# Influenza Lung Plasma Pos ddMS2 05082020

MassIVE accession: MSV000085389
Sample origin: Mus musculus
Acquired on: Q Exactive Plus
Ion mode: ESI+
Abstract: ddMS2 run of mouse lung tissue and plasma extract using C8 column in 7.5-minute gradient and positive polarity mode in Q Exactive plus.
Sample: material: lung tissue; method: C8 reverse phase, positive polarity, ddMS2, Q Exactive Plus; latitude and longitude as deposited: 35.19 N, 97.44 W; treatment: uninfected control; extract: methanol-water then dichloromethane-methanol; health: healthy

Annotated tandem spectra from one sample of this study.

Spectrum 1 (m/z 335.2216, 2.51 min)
{55.055, 81} <C4H7+>; {59.050, 13}; {79.055, 27} <C6H7+>; {81.034, 22}; {81.071, 14} <C6H9+>
{83.050, 52} <C5H7O+>; {91.055, 24} <C7H7+>; {93.071, 19} <C7H9+>; {101.060, 100} <C5H9O2+>; {105.070, 15} <C8H9+>
{111.045, 83} <C6H7O2+>; {117.070, 15} <C9H9+>; {119.086, 20} <C9H11+>; {121.065, 27} <C8H9O+>; {129.055, 45} <C6H9O3+>
{147.066, 15} <C6H11O4+ (C14H20 lost)>; {147.081, 30} <C10H11O+ (C10H20O3 lost)>; {181.086, 23} <C10H13O3+ (C10H18O lost)>; {189.164, 15}; {191.144, 17}
{317.212, 30} <C20H29O3+ (H2O lost)>; {335.222, 17} <C20H31O4+ precursor>
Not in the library, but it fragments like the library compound (CCC=CCC(O)C=CC1C(O)CC2OC(=CCCCC(=O)O)CC21) offset by -15.9949 = -O. Ion C20H31O4+, neutral C20H30O4. Likely change: one oxygen fewer (a deoxy form). The link is tentative.

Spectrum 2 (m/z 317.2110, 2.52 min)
{55.055, 58} <C4H7+>; {67.055, 12} <C5H7+>; {79.055, 14} <C6H7+>; {83.050, 41} <C5H7O+>; {91.055, 23} <C7H7+>
{93.071, 17} <C7H9+>; {101.060, 78} <C5H9O2+>; {105.071, 12} <C8H9+>; {111.045, 67} <C6H7O2+>; {117.070, 29} <C9H9+>
{119.086, 12} <C9H11+ (C11H18O3 lost)>; {121.065, 70} <C8H9O+ (C12H20O2 lost)>; {129.055, 32} <C6H9O3+ (C14H20 lost)>; {129.070, 12} <C10H9+ (C10H20O3 lost)>; {131.086, 20} <C10H11+ (C10H18O3 lost)>
{147.065, 12}; {173.133, 20}; {181.086, 60} <C10H13O3+ (C10H16 lost)>; {189.164, 31}; {215.143, 18}
{299.201, 26}; {317.212, 100} <C20H29O3+ precursor>
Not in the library, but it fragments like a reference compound (CCC=CCC(O)C=CC1C(O)CC2OC(=CCCCC(=O)O)CC21) offset by -34.0055 = -H2O2. Likely C20H28O3, observed as [M+H]+. The scaffold is a hypothesis. Possibly an in-source product of 1.

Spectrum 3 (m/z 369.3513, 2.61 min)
{57.071, 12} <C4H9+>; {67.055, 22} <C5H7+>; {69.071, 20} <C5H9+>; {79.055, 12} <C6H7+>; {81.071, 43} <C6H9+>
{83.086, 15} <C6H11+>; {93.071, 18} <C7H9+>; {95.086, 49} <C7H11+>; {105.071, 25} <C8H9+>; {107.086, 16} <C8H11+>
{109.102, 33} <C8H13+>; {119.086, 17} <C9H11+>; {121.102, 16} <C9H13+>; {123.117, 12} <C9H15+>; {133.102, 15} <C10H13+>
{135.117, 26} <C10H15+>; {147.117, 48} <C11H15+>; {149.133, 14} <C11H17+>; {161.133, 33} <C12H17+>; {175.149, 14} <C13H19+ (C14H26 lost)>
{337.116, 11}; {369.352, 100} <C27H45+ precursor>
The ion is C27H45+. Class: Steroids and steroid derivatives. (p = 1.00)
